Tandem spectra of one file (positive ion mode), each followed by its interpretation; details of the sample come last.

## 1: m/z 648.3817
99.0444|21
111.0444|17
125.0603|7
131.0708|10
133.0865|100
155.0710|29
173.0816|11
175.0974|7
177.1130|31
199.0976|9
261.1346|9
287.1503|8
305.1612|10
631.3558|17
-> Likely formula C28H54O15 ([M+NH4]+, ion C28H58NO15+). RT = 2.3 min.
Assigned peaks: 99.0444 C5H7O2+ | 111.0444 C6H7O2+ | 125.0603 C7H9O2+ | 131.0708 C6H11O3+ | 133.0865 C6H13O3+ | 155.0710 C8H11O3+ | 173.0816 C8H13O4+ | 175.0974 C8H15O4+ | 177.1130 C8H17O4+ | 199.0976 C10H15O4+ | 261.1346 C12H21O6+ | 287.1503 C14H23O6+ | 305.1612 C14H25O7+ | 631.3558 C28H55O15+ (loss of NH3)

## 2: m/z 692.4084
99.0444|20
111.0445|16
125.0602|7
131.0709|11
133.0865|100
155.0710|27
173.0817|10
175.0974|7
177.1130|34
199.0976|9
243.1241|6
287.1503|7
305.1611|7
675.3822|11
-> Best ion formula, uncertain: C30H62NO16+. RT = 2.3 min.
Assigned peaks: 99.0444 C5H7O2+ | 111.0445 C6H7O2+ | 125.0602 C7H9O2+ | 131.0709 C6H11O3+ | 133.0865 C6H13O3+ | 155.0710 C8H11O3+ | 173.0817 C8H13O4+ | 175.0974 C8H15O4+ | 177.1130 C8H17O4+ | 199.0976 C10H15O4+ | 243.1241 C12H19O5+ | 287.1503 C14H23O6+ | 305.1611 C14H25O7+ | 675.3822 C30H59O16+ (loss of NH3)

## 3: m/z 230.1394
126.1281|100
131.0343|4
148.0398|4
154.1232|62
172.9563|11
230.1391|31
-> The ion is C11H20NO4+. Likely class: Carboxylic acids and derivatives. RT = 3.2 min.
Assigned peaks: 126.1281 C8H16N+ (loss of C3H4O4) | 131.0343 C5H7O4+ (loss of C6H13N) | 154.1232 C9H16NO+ (loss of C2H4O3) | 230.1391 C11H20NO4+ (precursor)

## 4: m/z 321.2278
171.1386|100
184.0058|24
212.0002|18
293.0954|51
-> Likely formula C16H32O6 ([M+H]+, ion C16H33O6+). Likely class: Fatty Acyls. RT = 4.1 min.
Chance of each structure for C16H32O6 [M+H]+: 0.45 2-[2-[2-(2-hydroxyethoxy)ethoxy]ethoxy]ethyl octanoate, CCCCCCCC(=O)OCCOCCOCCOCCO | 0.05 CCCCC(CC)C(=O)OCCOCCOCCOCCO | 0.50 other
Assigned peaks: 171.1386 C10H19O2+ (loss of C6H14O4)

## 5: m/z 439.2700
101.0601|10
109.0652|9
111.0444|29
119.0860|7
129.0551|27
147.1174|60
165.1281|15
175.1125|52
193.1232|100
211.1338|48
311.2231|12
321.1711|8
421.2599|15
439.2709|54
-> The ion is C24H39O7+. RT = 4.9 min.
Assigned peaks: 101.0601 C5H9O2+ | 109.0652 C7H9O+ | 111.0444 C6H7O2+ | 119.0860 C9H11+ | 129.0551 C6H9O3+ | 147.1174 C11H15+ | 165.1281 C11H17O+ | 175.1125 C12H15O+ | 193.1232 C12H17O2+ | 211.1338 C12H19O3+ | 311.2231 C18H31O4+ (loss of C6H8O3) | 321.1711 C18H25O5+ (loss of C6H14O2) | 421.2599 C24H37O6+ (loss of H2O) | 439.2709 C24H39O7+ (precursor)

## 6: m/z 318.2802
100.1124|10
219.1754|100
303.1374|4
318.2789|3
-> The ion is C21H36NO+. RT = 5.3 min.
Assigned peaks: 100.1124 C6H14N+ | 219.1754 C15H23O+ (loss of C6H13N) | 318.2789 C21H36NO+ (precursor)

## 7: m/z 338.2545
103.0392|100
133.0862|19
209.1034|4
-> Likely formula C16H32O6 ([M+NH4]+, ion C16H36NO6+). Likely class: Carboxylic acids and derivatives. RT = 5.7 min.
Assigned peaks: 103.0392 C4H7O3+ | 133.0862 C6H13O3+ | 209.1034 C8H17O6+ (loss of C8H19N)

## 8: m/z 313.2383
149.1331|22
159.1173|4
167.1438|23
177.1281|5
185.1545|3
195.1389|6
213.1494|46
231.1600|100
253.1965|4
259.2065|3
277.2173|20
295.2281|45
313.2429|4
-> The ion is C18H33O4+. RT = 6.9 min.
Assigned peaks: 149.1331 C11H17+ (loss of C7H16O4) | 167.1438 C11H19O+ (loss of C7H14O3) | 195.1389 C12H19O2+ (loss of C6H14O2) | 213.1494 C12H21O3+ (loss of C6H12O) | 231.1600 C12H23O4+ (loss of C6H10) | 277.2173 C18H29O2+ (loss of 2 H2O) | 295.2281 C18H31O3+ (loss of H2O)

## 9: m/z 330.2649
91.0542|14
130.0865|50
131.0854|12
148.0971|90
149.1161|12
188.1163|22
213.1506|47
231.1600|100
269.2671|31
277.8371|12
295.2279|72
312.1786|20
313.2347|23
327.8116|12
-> The ion is C18H36NO4+. RT = 7.0 min.
Assigned peaks: 91.0542 C7H7+ | 131.0854 C10H11+ (loss of C8H25NO4) | 231.1600 C12H23O4+ (loss of C6H13N) | 295.2279 C18H31O3+ (loss of H2O + NH3)

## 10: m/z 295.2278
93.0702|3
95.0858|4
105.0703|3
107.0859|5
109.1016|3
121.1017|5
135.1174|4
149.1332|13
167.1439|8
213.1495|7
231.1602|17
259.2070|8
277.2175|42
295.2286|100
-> The ion is C18H31O3+. Co-elutes with scan 8, which gives this ion as a fragment: possibly formed in the source. RT = 7.0 min.
Assigned peaks: 93.0702 C7H9+ | 95.0858 C7H11+ | 105.0703 C8H9+ (loss of C10H22O3) | 107.0859 C8H11+ (loss of C10H20O3) | 109.1016 C8H13+ (loss of C10H18O3) | 121.1017 C9H13+ (loss of C9H18O3) | 135.1174 C10H15+ (loss of C8H16O3) | 149.1332 C11H17+ (loss of C7H14O3) | 167.1439 C11H19O+ (loss of C7H12O2) | 213.1495 C12H21O3+ (loss of C6H10) | 259.2070 C18H27O+ (loss of 2 H2O) | 277.2175 C18H29O2+ (loss of H2O) | 295.2286 C18H31O3+ (precursor)

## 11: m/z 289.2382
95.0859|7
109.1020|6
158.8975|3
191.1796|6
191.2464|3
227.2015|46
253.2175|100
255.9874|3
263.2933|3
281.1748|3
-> Likely formula C16H32O4 ([M+H]+, ion C16H33O4+). RT = 7.1 min.
Assigned peaks: 95.0859 C7H11+ (loss of C9H22O4) | 109.1020 C8H13+ (loss of C8H20O4) | 191.1796 C14H23+ (loss of C2H10O4) | 227.2015 C14H27O2+ (loss of C2H6O2) | 253.2175 C16H29O2+ (loss of 2 H2O)

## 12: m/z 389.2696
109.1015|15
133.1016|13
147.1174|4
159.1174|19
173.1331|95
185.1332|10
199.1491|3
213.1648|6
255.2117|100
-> The ion is C24H37O4+. Likely class: Prenol lipids. RT = 7.3 min.
Assigned peaks: 109.1015 C8H13+ | 133.1016 C10H13+ | 159.1174 C12H15+ | 173.1331 C13H17+ | 185.1332 C14H17+ | 213.1648 C16H21+ (loss of C8H16O4) | 255.2117 C19H27+ (loss of C5H10O4)

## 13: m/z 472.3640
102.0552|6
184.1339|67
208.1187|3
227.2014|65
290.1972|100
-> The ion is C26H50NO6+. RT = 8.4 min.
Assigned peaks: 102.0552 C4H8NO2+ | 184.1339 C10H18NO2+ | 227.2014 C14H27O2+ | 290.1972 C14H28NO5+ (loss of C12H22O)

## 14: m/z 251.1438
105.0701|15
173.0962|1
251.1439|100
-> The ion is C18H19O+. RT = 8.5 min.
Assigned peaks: 105.0701 C8H9+ (loss of C10H10O) | 251.1439 C18H19O+ (precursor)

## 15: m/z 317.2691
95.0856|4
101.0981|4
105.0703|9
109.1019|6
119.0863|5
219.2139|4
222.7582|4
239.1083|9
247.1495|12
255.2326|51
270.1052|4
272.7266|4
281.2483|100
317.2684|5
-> Likely formula C18H36O4 ([M+H]+, ion C18H37O4+). Likely class: Fatty Acyls. RT = 8.6 min.
Chance of each structure for C18H36O4 [M+H]+: 0.16 9,10-Dihydroxystearic acid, CCCCCCCCC(O)C(O)CCCCCCCC(=O)O | 0.09 2-hydroxyethyl 10-hydroxyhexadecanoate, CCCCCCC(O)CCCCCCCCC(=O)OCCO | 0.04 O=C(CCCCCCCCCCCCCCCO)OCCO (in silico) | 0.71 other
Assigned peaks: 105.0703 C8H9+ | 109.1019 C8H13+ | 119.0863 C9H11+ (loss of C9H26O4) | 255.2326 C16H31O2+ (loss of C2H6O2) | 281.2483 C18H33O2+ (loss of 2 H2O) | 317.2684 C18H37O4+ (precursor)

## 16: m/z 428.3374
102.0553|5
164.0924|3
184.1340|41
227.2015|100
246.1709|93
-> Formula only (level 4): ion C24H46NO5+; adduct uncertain. RT = 8.7 min.
Assigned peaks: 102.0553 C4H8NO2+ | 184.1340 C10H18NO2+ | 227.2015 C14H27O2+ | 246.1709 C12H24NO4+ (loss of C12H22O)

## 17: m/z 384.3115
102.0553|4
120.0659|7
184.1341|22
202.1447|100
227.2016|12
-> The ion is C22H42NO4+. RT = 9.1 min.
Assigned peaks: 102.0553 C4H8NO2+ | 120.0659 C4H10NO3+ | 184.1341 C10H18NO2+ | 202.1447 C10H20NO3+ (loss of C12H22O) | 227.2016 C14H27O2+ (loss of C8H15NO2)

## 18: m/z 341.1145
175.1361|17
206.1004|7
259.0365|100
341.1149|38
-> Likely formula C19H20N2S2 ([M+H]+, ion C19H21N2S2+). Likely class: Benzothiazoles. RT = 9.1 min.
Chance of each structure for C19H20N2S2 [M+H]+: 0.16 c1ccc2sc(Sc3ccc(NC4CCCCC4)cc3)nc2c1 (in silico) | 0.84 other
Assigned peaks: 175.1361 C12H17N+• | 206.1004 C12H16NS+ (loss of C7H5NS) | 259.0365 C13H11N2S2+ (loss of C6H10) | 341.1149 C19H21N2S2+ (precursor)

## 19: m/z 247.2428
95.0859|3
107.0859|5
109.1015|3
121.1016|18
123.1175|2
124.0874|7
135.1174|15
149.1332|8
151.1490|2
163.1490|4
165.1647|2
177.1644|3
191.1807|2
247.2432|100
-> The ion is C18H31+. RT = 10.9 min.
Assigned peaks: 95.0859 C7H11+ (loss of C11H20) | 107.0859 C8H11+ (loss of C10H20) | 109.1015 C8H13+ (loss of C10H18) | 121.1016 C9H13+ (loss of C9H18) | 123.1175 C9H15+ (loss of C9H16) | 135.1174 C10H15+ (loss of C8H16) | 149.1332 C11H17+ (loss of C7H14) | 151.1490 C11H19+ (loss of C7H12) | 163.1490 C12H19+ (loss of C6H12) | 165.1647 C12H21+ (loss of C6H10) | 177.1644 C13H21+ (loss of C5H10) | 191.1807 C14H23+ (loss of C4H8) | 247.2432 C18H31+ (precursor)

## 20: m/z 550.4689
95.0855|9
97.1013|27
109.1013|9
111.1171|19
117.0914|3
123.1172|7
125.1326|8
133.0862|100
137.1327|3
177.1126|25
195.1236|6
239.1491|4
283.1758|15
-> Likely formula C30H60O7 ([M+NH4]+, ion C30H64NO7+). Likely class: Organooxygen compounds. RT = 11.3 min.
Chance of each structure for C30H60O7 [M+NH4]+: 0.48 CCCCCCCCC=CCCCCCCCCOCCOCCOCCOCCOCCOCCO | 0.52 other
Assigned peaks: 95.0855 C7H11+ | 97.1013 C7H13+ | 109.1013 C8H13+ | 111.1171 C8H15+ | 123.1172 C9H15+ | 125.1326 C9H17+ | 195.1236 C8H19O5+ | 239.1491 C10H23O6+ | 283.1758 C12H27O7+

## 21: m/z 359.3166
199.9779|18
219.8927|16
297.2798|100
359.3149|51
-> The ion is C21H43O4+. RT = 11.3 min.
Chance of each structure for C21H42O4 [M+H]+: 0.18 2-(2-hydroxyethoxy)ethyl heptadecanoate, CCCCCCCCCCCCCCCCC(=O)OCCOCCO | 0.82 other
Assigned peaks: 297.2798 C19H37O2+ (loss of C2H6O2) | 359.3149 C21H43O4+ (precursor)

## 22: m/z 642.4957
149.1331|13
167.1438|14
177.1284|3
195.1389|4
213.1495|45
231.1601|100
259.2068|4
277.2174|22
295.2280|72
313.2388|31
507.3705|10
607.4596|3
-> Likely formula C36H64O8 ([M+NH4]+, ion C36H68NO8+). RT = 11.5 min.
Assigned peaks: 149.1331 C11H17+ | 167.1438 C11H19O+ | 213.1495 C12H21O3+ | 231.1601 C12H23O4+ | 277.2174 C18H29O2+ | 295.2280 C18H31O3+ | 313.2388 C18H33O4+

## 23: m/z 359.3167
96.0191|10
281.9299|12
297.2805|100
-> The ion is C21H43O4+. Likely class: Fatty Acyls. RT = 11.7 min.
Chance of each structure for C21H42O4 [M+H]+: 0.20 2-(2-hydroxyethoxy)ethyl heptadecanoate, CCCCCCCCCCCCCCCCC(=O)OCCOCCO | 0.80 other
Assigned peaks: 297.2805 C19H37O2+ (loss of C2H6O2)

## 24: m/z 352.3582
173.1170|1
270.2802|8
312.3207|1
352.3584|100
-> The ion is C23H46NO+. RT = 13.7 min.
Chance of each structure for C23H45NO [M+H]+: 0.12 N-cyclohexylheptadecanamide, CCCCCCCCCCCCCCCCC(=O)NC1CCCCC1 | 0.88 other
Assigned peaks: 270.2802 C17H36NO+ (loss of C6H10) | 352.3584 C23H46NO+ (precursor)

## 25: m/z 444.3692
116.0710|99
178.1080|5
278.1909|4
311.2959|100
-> Likely formula C25H49NO5 ([M+H]+, ion C25H50NO5+). RT = 13.8 min.
Assigned peaks: 116.0710 C5H10NO2+ | 178.1080 C7H16NO4+ | 311.2959 C20H39O2+ (loss of C5H11NO3)

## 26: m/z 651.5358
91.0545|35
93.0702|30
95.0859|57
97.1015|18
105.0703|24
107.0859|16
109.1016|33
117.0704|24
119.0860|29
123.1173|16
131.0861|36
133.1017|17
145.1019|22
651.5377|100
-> The ion is C43H71O4+. Likely class: Glycerolipids. RT = 17.2 min.
Assigned peaks: 91.0545 C7H7+ | 93.0702 C7H9+ | 95.0859 C7H11+ | 97.1015 C7H13+ | 105.0703 C8H9+ | 107.0859 C8H11+ | 109.1016 C8H13+ | 117.0704 C9H9+ | 119.0860 C9H11+ | 123.1173 C9H15+ | 131.0861 C10H11+ | 133.1017 C10H13+ | 145.1019 C11H13+ | 651.5377 C43H71O4+ (precursor)

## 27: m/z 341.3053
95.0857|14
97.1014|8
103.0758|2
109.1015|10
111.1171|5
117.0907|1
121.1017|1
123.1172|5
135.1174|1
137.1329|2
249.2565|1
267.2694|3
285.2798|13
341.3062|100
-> The ion is C21H41O3+. Likely class: Glycerolipids. RT = 24.6 min.
Assigned peaks: 95.0857 C7H11+ | 97.1014 C7H13+ | 103.0758 C5H11O2+ | 109.1015 C8H13+ | 111.1171 C8H15+ | 117.0907 C6H13O2+ | 121.1017 C9H13+ | 123.1172 C9H15+ | 135.1174 C10H15+ | 137.1329 C10H17+ | 267.2694 C18H35O+ (loss of C3H6O2) | 285.2798 C18H37O2+ (loss of C3H4O) | 341.3062 C21H41O3+ (precursor)

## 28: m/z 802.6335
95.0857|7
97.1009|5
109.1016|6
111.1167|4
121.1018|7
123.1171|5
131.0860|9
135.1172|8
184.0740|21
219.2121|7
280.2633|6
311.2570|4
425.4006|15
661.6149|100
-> The ion is C45H89NO8P+. Likely class: Glycerophospholipids. RT = 24.8 min.
Assigned peaks: 95.0857 C7H11+ | 97.1009 C7H13+ | 109.1016 C8H13+ | 111.1167 C8H15+ | 121.1018 C9H13+ | 123.1171 C9H15+ | 131.0860 C10H11+ | 135.1172 C10H15+ | 184.0740 C5H15NO4P+ | 219.2121 C16H27+ | 280.2633 C18H34NO+ | 425.4006 C27H53O3+ | 661.6149 C43H81O4+ (loss of C2H8NO4P)

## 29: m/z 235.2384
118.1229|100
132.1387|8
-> The ion is C12H31N2O2+. RT = 26.3 min.
Assigned peaks: 118.1229 C6H16NO+ (loss of C6H15NO) | 132.1387 C7H18NO+ (loss of C5H13NO)

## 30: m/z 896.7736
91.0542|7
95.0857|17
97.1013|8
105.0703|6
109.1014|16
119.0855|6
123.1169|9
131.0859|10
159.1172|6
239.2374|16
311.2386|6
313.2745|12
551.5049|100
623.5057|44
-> [M+NH4]+ of TG 54:6, C57H98O6 (rule-based lipid annotation). RT = 27.6 min.
Assigned peaks: 91.0542 C7H7+ | 95.0857 C7H11+ | 97.1013 C7H13+ | 105.0703 C8H9+ | 109.1014 C8H13+ | 119.0855 C9H11+ | 123.1169 C9H15+ | 131.0859 C10H11+ | 159.1172 C12H15+ | 239.2374 C16H31O+ | 311.2386 C22H31O+ | 313.2745 C19H37O3+ | 551.5049 C35H67O4+ | 623.5057 C41H67O4+

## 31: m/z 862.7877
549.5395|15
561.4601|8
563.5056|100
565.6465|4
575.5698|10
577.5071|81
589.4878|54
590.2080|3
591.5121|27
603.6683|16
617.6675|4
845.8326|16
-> The ion is C54H104NO6+. Likely class: Glycerolipids. RT = 28.2 min.
Assigned peaks: 563.5056 C36H67O4+ | 577.5071 C36H67NO4+•

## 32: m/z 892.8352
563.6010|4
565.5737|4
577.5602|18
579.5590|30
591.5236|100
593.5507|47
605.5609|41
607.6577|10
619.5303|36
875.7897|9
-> The ion is C56H110NO6+. Likely class: Glycerolipids. RT = 29.3 min.
Assigned peaks: 591.5236 C37H69NO4+• | 593.5507 C38H73O4+

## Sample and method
Organism: Homo sapiens
MS platform: LTQ Orbitrap Velos
Study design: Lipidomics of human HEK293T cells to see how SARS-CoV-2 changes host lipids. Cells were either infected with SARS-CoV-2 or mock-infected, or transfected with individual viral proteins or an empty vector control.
Strain: HEK293T-ACE2
Material: cells
Treatment: mock infection
Title: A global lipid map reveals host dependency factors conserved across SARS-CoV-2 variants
